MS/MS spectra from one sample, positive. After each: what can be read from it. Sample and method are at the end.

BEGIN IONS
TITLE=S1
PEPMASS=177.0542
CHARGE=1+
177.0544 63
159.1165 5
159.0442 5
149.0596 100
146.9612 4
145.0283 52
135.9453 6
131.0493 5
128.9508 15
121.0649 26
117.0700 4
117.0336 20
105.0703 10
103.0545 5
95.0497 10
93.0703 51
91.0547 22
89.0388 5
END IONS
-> The ion is C10H9O3+. Elutes at 262 s.
Peaks:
89.0388 C7H5+ (loss of C3H4O3)
91.0547 C7H7+ (loss of C3H2O3)
93.0703 C7H9+ (loss of C3O3)
95.0497 C6H7O+ (loss of C4H2O2)
103.0545 C8H7+ (loss of C2H2O3)
105.0703 C8H9+ (loss of C2O3)
117.0336 C8H5O+ (loss of C2H4O2)
121.0649 C8H9O+ (loss of C2O2)
131.0493 C9H7O+ (loss of CH2O2)
145.0283 C9H5O2+ (loss of CH4O)
149.0596 C9H9O2+ (loss of CO)
159.0442 C10H7O2+ (loss of H2O)
177.0544 C10H9O3+ (precursor)

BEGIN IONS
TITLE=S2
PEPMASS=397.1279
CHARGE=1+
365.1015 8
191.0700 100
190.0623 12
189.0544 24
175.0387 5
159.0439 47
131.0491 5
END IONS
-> The ion is C22H21O7+. Elutes at 261 s.
Peaks:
131.0491 C9H7O+
159.0439 C10H7O2+
175.0387 C10H7O3+
189.0544 C11H9O3+
190.0623 C11H10O3+•
191.0700 C11H11O3+
365.1015 C21H17O6+ (loss of CH4O)

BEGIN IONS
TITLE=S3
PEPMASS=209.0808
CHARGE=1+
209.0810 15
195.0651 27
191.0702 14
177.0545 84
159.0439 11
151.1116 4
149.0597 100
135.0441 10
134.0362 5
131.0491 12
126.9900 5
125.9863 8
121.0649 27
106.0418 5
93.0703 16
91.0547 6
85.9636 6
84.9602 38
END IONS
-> The ion is C11H13O4+. Elutes at 256 s.
Peaks:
91.0547 C7H7+
93.0703 C7H9+
121.0649 C8H9O+ (loss of C3H4O3)
131.0491 C9H7O+ (loss of C2H6O3)
135.0441 C8H7O2+ (loss of C3H6O2)
149.0597 C9H9O2+ (loss of C2H4O2)
159.0439 C10H7O2+ (loss of CH6O2)
177.0545 C10H9O3+ (loss of CH4O)
191.0702 C11H11O3+ (loss of H2O)
195.0651 C10H11O4+ (loss of CH2)
209.0810 C11H13O4+ (precursor)

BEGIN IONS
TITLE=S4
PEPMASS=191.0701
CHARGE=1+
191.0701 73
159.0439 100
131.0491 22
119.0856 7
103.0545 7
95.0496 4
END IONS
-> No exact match. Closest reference: Sinapyl alcohol, COc1cc(C=CCO)cc(OC)c1O ([M+H-H2O]+ 193.0859), shifted by -2.0157 (-H2). Ion formula C11H11O3+. The formula is firmer than the structure. Elutes at 256 s.
Peaks:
95.0496 C6H7O+ (loss of C5H4O2)
103.0545 C8H7+ (loss of C3H4O3)
119.0856 C9H11+ (loss of C2O3)
131.0491 C9H7O+ (loss of C2H4O2)
159.0439 C10H7O2+ (loss of CH4O)
191.0701 C11H11O3+ (precursor)

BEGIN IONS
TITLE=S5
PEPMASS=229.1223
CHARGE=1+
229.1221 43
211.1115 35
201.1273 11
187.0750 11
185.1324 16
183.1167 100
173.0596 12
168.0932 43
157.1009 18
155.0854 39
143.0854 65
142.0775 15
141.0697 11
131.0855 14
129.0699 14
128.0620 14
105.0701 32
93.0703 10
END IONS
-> The ion is C15H17O2+. Elutes at 272 s.
Peaks:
93.0703 C7H9+
105.0701 C8H9+
128.0620 C10H8+•
129.0699 C10H9+
131.0855 C10H11+ (loss of C5H6O2)
141.0697 C11H9+ (loss of C4H8O2)
142.0775 C11H10+•
143.0854 C11H11+ (loss of C4H6O2)
155.0854 C12H11+ (loss of C3H6O2)
157.1009 C12H13+ (loss of C3H4O2)
168.0932 C13H12+•
173.0596 C11H9O2+ (loss of C4H8)
183.1167 C14H15+ (loss of CH2O2)
185.1324 C14H17+ (loss of CO2)
187.0750 C12H11O2+ (loss of C3H6)
201.1273 C14H17O+ (loss of CO)
211.1115 C15H15O+ (loss of H2O)
229.1221 C15H17O2+ (precursor)

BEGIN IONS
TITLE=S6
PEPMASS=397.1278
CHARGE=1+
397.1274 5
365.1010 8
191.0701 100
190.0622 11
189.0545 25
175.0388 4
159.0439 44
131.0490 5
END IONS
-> The ion is C22H21O7+. Elutes at 266 s.
Peaks:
131.0490 C9H7O+
159.0439 C10H7O2+
175.0388 C10H7O3+
189.0545 C11H9O3+
190.0622 C11H10O3+•
191.0701 C11H11O3+
397.1274 C22H21O7+ (precursor)

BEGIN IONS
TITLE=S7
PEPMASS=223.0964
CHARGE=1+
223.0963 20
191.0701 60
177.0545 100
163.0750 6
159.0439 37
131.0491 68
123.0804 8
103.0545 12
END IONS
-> C12H15O4+; most likely C12H14O4 as [M+H]+. No structure assigned. Elutes at 257 s.
Peaks:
103.0545 C8H7+
123.0804 C8H11O+
131.0491 C9H7O+ (loss of C3H8O3)
159.0439 C10H7O2+ (loss of C2H8O2)
163.0750 C10H11O2+ (loss of C2H4O2)
177.0545 C10H9O3+ (loss of C2H6O)
191.0701 C11H11O3+ (loss of CH4O)
223.0963 C12H15O4+ (precursor)
Candidates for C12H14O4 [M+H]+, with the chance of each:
0.06 dimethyl 2-benzylpropanedioate, COC(=O)C(Cc1ccccc1)C(=O)OC
0.04 dimethyl 3,3a,6,6a-tetrahydropentalene-1,4-dicarboxylate, COC(=O)C1=CCC2C(C(=O)OC)=CCC12
0.90 none of these

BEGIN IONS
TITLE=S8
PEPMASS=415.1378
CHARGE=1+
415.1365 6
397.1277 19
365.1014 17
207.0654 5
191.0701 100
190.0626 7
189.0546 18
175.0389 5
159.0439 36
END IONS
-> The ion is C22H23O8+. Elutes at 270 s.
Peaks:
159.0439 C10H7O2+
175.0389 C10H7O3+
189.0546 C11H9O3+
191.0701 C11H11O3+
207.0654 C11H11O4+
365.1014 C21H17O6+ (loss of CH6O2)
397.1277 C22H21O7+ (loss of H2O)
415.1365 C22H23O8+ (precursor)

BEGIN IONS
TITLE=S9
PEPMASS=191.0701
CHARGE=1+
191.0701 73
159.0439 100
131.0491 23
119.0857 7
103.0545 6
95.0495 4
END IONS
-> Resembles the [M+H-H2O]+ spectrum of Sinapyl alcohol (COc1cc(C=CCO)cc(OC)c1O, m/z 193.0859); the precursor differs by -H2. Ion formula C11H11O3+. The link is tentative. Elutes at 250 s.
Peaks:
95.0495 C6H7O+ (loss of C5H4O2)
103.0545 C8H7+ (loss of C3H4O3)
119.0857 C9H11+ (loss of C2O3)
131.0491 C9H7O+ (loss of C2H4O2)
159.0439 C10H7O2+ (loss of CH4O)
191.0701 C11H11O3+ (precursor)

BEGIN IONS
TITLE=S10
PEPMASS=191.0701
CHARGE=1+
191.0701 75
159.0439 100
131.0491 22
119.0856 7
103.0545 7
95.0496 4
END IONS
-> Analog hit: Sinapyl alcohol | COc1cc(C=CCO)cc(OC)c1O | [M+H-H2O]+ | delta -2.0157 | -H2. Ion formula C11H11O3+. The scaffold is a hypothesis. Elutes at 261 s.
Peaks:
95.0496 C6H7O+ (loss of C5H4O2)
103.0545 C8H7+ (loss of C3H4O3)
119.0856 C9H11+ (loss of C2O3)
131.0491 C9H7O+ (loss of C2H4O2)
159.0439 C10H7O2+ (loss of CH4O)
191.0701 C11H11O3+ (precursor)

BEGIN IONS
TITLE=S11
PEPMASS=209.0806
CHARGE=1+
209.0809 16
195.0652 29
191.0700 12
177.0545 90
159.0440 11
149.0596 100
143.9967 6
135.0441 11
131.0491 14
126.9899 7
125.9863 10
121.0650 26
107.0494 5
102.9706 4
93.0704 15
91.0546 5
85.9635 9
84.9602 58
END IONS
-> The ion is C11H13O4+. Elutes at 268 s.
Peaks:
91.0546 C7H7+
93.0704 C7H9+
107.0494 C7H7O+
121.0650 C8H9O+ (loss of C3H4O3)
131.0491 C9H7O+ (loss of C2H6O3)
135.0441 C8H7O2+ (loss of C3H6O2)
149.0596 C9H9O2+ (loss of C2H4O2)
159.0440 C10H7O2+ (loss of CH6O2)
177.0545 C10H9O3+ (loss of CH4O)
191.0700 C11H11O3+ (loss of H2O)
195.0652 C10H11O4+ (loss of CH2)
209.0809 C11H13O4+ (precursor)

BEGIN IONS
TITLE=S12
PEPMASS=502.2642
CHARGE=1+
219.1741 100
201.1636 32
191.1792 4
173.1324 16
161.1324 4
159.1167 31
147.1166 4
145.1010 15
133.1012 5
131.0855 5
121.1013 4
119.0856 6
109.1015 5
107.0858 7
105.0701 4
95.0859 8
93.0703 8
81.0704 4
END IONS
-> C24H40NO10+; most likely C24H36O10 as [M+NH4]+. No structure assigned. Elutes at 253 s.
Peaks:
81.0704 C6H9+
93.0703 C7H9+
95.0859 C7H11+
105.0701 C8H9+
107.0858 C8H11+
109.1015 C8H13+
119.0856 C9H11+
121.1013 C9H13+
131.0855 C10H11+
133.1012 C10H13+
145.1010 C11H13+
147.1166 C11H15+
159.1167 C12H15+
161.1324 C12H17+
173.1324 C13H17+
191.1792 C14H23+
201.1636 C15H21+
219.1741 C15H23O+

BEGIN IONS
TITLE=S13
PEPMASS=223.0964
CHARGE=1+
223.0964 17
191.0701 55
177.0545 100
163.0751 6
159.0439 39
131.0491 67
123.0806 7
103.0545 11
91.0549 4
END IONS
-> C12H15O4+; most likely C12H14O4 as [M+H]+. No structure assigned. Elutes at 264 s.
Peaks:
91.0549 C7H7+
103.0545 C8H7+
123.0806 C8H11O+
131.0491 C9H7O+ (loss of C3H8O3)
159.0439 C10H7O2+ (loss of C2H8O2)
163.0751 C10H11O2+ (loss of C2H4O2)
177.0545 C10H9O3+ (loss of C2H6O)
191.0701 C11H11O3+ (loss of CH4O)
223.0964 C12H15O4+ (precursor)
Candidates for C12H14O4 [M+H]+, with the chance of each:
0.06 dimethyl 2-benzylpropanedioate, COC(=O)C(Cc1ccccc1)C(=O)OC
0.04 dimethyl 3,3a,6,6a-tetrahydropentalene-1,4-dicarboxylate, COC(=O)C1=CCC2C(C(=O)OC)=CCC12
0.90 none of these

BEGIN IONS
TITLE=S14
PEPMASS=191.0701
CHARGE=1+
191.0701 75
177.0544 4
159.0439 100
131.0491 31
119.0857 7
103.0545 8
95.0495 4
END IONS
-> The ion is C11H11O3+. Elutes at 267 s.
Peaks:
95.0495 C6H7O+ (loss of C5H4O2)
103.0545 C8H7+ (loss of C3H4O3)
119.0857 C9H11+ (loss of C2O3)
131.0491 C9H7O+ (loss of C2H4O2)
159.0439 C10H7O2+ (loss of CH4O)
177.0544 C10H9O3+ (loss of CH2)
191.0701 C11H11O3+ (precursor)

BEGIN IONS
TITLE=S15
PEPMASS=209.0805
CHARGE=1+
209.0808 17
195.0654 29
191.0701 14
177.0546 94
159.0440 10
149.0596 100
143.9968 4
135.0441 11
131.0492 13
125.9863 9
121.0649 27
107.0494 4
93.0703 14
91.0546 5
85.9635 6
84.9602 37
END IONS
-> The ion is C11H13O4+. Elutes at 262 s.
Peaks:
91.0546 C7H7+
93.0703 C7H9+
107.0494 C7H7O+
121.0649 C8H9O+ (loss of C3H4O3)
131.0492 C9H7O+ (loss of C2H6O3)
135.0441 C8H7O2+ (loss of C3H6O2)
149.0596 C9H9O2+ (loss of C2H4O2)
159.0440 C10H7O2+ (loss of CH6O2)
177.0546 C10H9O3+ (loss of CH4O)
191.0701 C11H11O3+ (loss of H2O)
195.0654 C10H11O4+ (loss of CH2)
209.0808 C11H13O4+ (precursor)

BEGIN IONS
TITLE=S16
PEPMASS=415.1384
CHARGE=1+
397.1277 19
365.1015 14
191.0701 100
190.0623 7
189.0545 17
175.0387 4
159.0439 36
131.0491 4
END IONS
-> The ion is C22H23O8+. Elutes at 253 s.
Peaks:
131.0491 C9H7O+
159.0439 C10H7O2+
175.0387 C10H7O3+
189.0545 C11H9O3+
191.0701 C11H11O3+
365.1015 C21H17O6+ (loss of CH6O2)
397.1277 C22H21O7+ (loss of H2O)

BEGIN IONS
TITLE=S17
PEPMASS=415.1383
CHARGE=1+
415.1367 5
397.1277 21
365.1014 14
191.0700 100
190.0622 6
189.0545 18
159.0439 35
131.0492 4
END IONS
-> The ion is C22H23O8+. Elutes at 265 s.
Peaks:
131.0492 C9H7O+
159.0439 C10H7O2+
189.0545 C11H9O3+
191.0700 C11H11O3+
365.1014 C21H17O6+ (loss of CH6O2)
397.1277 C22H21O7+ (loss of H2O)
415.1367 C22H23O8+ (precursor)

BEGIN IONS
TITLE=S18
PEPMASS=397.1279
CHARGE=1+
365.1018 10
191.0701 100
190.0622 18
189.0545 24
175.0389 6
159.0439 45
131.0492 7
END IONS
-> The ion is C22H21O7+. Elutes at 249 s.
Peaks:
131.0492 C9H7O+
159.0439 C10H7O2+
175.0389 C10H7O3+
189.0545 C11H9O3+
190.0622 C11H10O3+•
191.0701 C11H11O3+
365.1018 C21H17O6+ (loss of CH4O)

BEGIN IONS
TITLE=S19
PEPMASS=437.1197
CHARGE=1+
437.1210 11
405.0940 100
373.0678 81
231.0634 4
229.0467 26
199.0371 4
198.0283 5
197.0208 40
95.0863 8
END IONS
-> C22H22NaO8+; most likely C22H22O8 as [M+Na]+. No structure assigned. Elutes at 258 s.
Peaks:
95.0863 C7H11+
197.0208 C10H6NaO3+
199.0371 C10H8NaO3+
229.0467 C11H10NaO4+
231.0634 C11H12NaO4+
405.0940 C21H18NaO7+ (loss of CH4O)
437.1210 C22H22NaO8+ (precursor)

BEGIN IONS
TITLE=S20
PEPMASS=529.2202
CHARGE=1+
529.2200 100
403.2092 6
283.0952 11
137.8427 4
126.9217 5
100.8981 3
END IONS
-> No annotation. Elutes at 267 s.

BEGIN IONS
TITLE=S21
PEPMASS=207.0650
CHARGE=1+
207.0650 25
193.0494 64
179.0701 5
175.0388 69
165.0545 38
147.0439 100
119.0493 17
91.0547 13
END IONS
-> The ion is C11H11O4+. Elutes at 264 s.
Peaks:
91.0547 C7H7+
119.0493 C8H7O+ (loss of C3H4O3)
147.0439 C9H7O2+ (loss of C2H4O2)
165.0545 C9H9O3+ (loss of C2H2O)
175.0388 C10H7O3+ (loss of CH4O)
179.0701 C10H11O3+ (loss of CO)
193.0494 C10H9O4+ (loss of CH2)
207.0650 C11H11O4+ (precursor)

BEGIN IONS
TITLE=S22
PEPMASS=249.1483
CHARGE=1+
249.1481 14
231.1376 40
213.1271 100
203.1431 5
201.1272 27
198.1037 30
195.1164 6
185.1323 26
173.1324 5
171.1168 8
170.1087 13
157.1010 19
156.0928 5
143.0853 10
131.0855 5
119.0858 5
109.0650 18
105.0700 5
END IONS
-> The ion is C15H21O3+. Class: Indanes. Elutes at 256 s.
Peaks:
105.0700 C8H9+
109.0650 C7H9O+
119.0858 C9H11+
131.0855 C10H11+
143.0853 C11H11+
157.1010 C12H13+ (loss of C3H8O3)
170.1087 C13H14+•
171.1168 C13H15+ (loss of C2H6O3)
173.1324 C13H17+ (loss of C2H4O3)
185.1323 C14H17+ (loss of CH2O2 + H2O)
195.1164 C15H15+ (loss of 3 H2O)
198.1037 C14H14O+•
201.1272 C14H17O+ (loss of CH4O2)
203.1431 C14H19O+ (loss of CH2O2)
213.1271 C15H17O+ (loss of 2 H2O)
231.1376 C15H19O2+ (loss of H2O)
249.1481 C15H21O3+ (precursor)

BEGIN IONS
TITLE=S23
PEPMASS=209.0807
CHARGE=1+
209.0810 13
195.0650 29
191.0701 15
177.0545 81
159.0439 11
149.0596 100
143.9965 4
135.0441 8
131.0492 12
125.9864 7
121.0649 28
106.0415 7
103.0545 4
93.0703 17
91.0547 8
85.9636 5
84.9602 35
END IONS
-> The ion is C11H13O4+. Elutes at 250 s.
Peaks:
91.0547 C7H7+
93.0703 C7H9+
103.0545 C8H7+
121.0649 C8H9O+ (loss of C3H4O3)
131.0492 C9H7O+ (loss of C2H6O3)
135.0441 C8H7O2+ (loss of C3H6O2)
149.0596 C9H9O2+ (loss of C2H4O2)
159.0439 C10H7O2+ (loss of CH6O2)
177.0545 C10H9O3+ (loss of CH4O)
191.0701 C11H11O3+ (loss of H2O)
195.0650 C10H11O4+ (loss of CH2)
209.0810 C11H13O4+ (precursor)

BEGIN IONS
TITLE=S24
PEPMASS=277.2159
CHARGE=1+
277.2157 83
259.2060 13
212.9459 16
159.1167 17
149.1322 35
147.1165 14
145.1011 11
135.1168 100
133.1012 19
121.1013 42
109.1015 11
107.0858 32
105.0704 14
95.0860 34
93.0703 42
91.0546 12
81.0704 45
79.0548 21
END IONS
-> The ion is C18H29O2+. Elutes at 271 s.
Peaks:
79.0548 C6H7+
81.0704 C6H9+
91.0546 C7H7+
93.0703 C7H9+
95.0860 C7H11+
105.0704 C8H9+
107.0858 C8H11+
109.1015 C8H13+
121.1013 C9H13+
133.1012 C10H13+
135.1168 C10H15+
145.1011 C11H13+
147.1165 C11H15+
149.1322 C11H17+
159.1167 C12H15+
259.2060 C18H27O+ (loss of H2O)
277.2157 C18H29O2+ (precursor)

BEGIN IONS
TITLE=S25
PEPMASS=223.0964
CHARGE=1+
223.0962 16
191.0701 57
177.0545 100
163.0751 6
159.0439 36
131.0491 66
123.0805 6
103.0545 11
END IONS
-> C12H15O4+; most likely C12H14O4 as [M+H]+. No structure assigned. Elutes at 252 s.
Peaks:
103.0545 C8H7+
123.0805 C8H11O+
131.0491 C9H7O+ (loss of C3H8O3)
159.0439 C10H7O2+ (loss of C2H8O2)
163.0751 C10H11O2+ (loss of C2H4O2)
177.0545 C10H9O3+ (loss of C2H6O)
191.0701 C11H11O3+ (loss of CH4O)
223.0962 C12H15O4+ (precursor)
Candidates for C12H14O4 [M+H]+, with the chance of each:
0.06 dimethyl 2-benzylpropanedioate, COC(=O)C(Cc1ccccc1)C(=O)OC
0.04 dimethyl 3,3a,6,6a-tetrahydropentalene-1,4-dicarboxylate, COC(=O)C1=CCC2C(C(=O)OC)=CCC12
0.90 none of these

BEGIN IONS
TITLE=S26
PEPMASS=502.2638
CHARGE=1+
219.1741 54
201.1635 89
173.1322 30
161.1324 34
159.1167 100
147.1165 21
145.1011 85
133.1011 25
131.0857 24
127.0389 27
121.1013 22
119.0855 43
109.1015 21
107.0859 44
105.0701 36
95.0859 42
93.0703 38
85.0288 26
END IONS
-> C24H40NO10+; most likely C24H36O10 as [M+NH4]+. No structure assigned. Class: Prenol lipids. Elutes at 261 s.
Peaks:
85.0288 C4H5O2+
93.0703 C7H9+
95.0859 C7H11+
105.0701 C8H9+
107.0859 C8H11+
109.1015 C8H13+
119.0855 C9H11+
121.1013 C9H13+
127.0389 C6H7O3+
131.0857 C10H11+
133.1011 C10H13+
145.1011 C11H13+
147.1165 C11H15+
159.1167 C12H15+
161.1324 C12H17+
173.1322 C13H17+
201.1635 C15H21+
219.1741 C15H23O+

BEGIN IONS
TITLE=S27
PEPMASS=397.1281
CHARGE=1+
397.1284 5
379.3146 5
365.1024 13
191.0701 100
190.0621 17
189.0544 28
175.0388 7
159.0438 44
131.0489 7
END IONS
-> The ion is C22H21O7+. Elutes at 271 s.
Peaks:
131.0489 C9H7O+
159.0438 C10H7O2+
175.0388 C10H7O3+
189.0544 C11H9O3+
190.0621 C11H10O3+•
191.0701 C11H11O3+
365.1024 C21H17O6+ (loss of CH4O)
397.1284 C22H21O7+ (precursor)

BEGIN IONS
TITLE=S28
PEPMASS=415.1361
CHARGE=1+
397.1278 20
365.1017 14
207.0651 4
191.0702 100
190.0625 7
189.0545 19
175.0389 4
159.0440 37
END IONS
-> The ion is C22H23O8+. Elutes at 250 s.
Peaks:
159.0440 C10H7O2+
175.0389 C10H7O3+
189.0545 C11H9O3+
191.0702 C11H11O3+
207.0651 C11H11O4+
365.1017 C21H17O6+ (loss of CH6O2)
397.1278 C22H21O7+ (loss of H2O)

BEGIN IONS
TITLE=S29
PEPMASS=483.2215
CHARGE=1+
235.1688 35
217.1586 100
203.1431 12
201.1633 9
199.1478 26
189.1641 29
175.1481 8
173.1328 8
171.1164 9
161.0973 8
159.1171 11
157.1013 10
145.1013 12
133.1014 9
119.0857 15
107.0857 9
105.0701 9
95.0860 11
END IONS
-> The ion is C24H35O10+. Elutes at 254 s.
Peaks:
95.0860 C7H11+
105.0701 C8H9+
107.0857 C8H11+
119.0857 C9H11+
133.1014 C10H13+
145.1013 C11H13+
157.1013 C12H13+
159.1171 C12H15+
171.1164 C13H15+
173.1328 C13H17+
175.1481 C13H19+
189.1641 C14H21+
199.1478 C15H19+
201.1633 C15H21+
203.1431 C14H19O+
217.1586 C15H21O+
235.1688 C15H23O2+

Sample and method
Source: Stachytarpheta cayennensis
Mass spectrometer: Q Exactive
Preparation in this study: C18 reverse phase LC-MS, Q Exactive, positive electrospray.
Material: plant
Method: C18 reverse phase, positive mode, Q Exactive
Extract: methanol-water (4:1)
Latitude and longitude as deposited: 21.62 N, 158.02 W
Data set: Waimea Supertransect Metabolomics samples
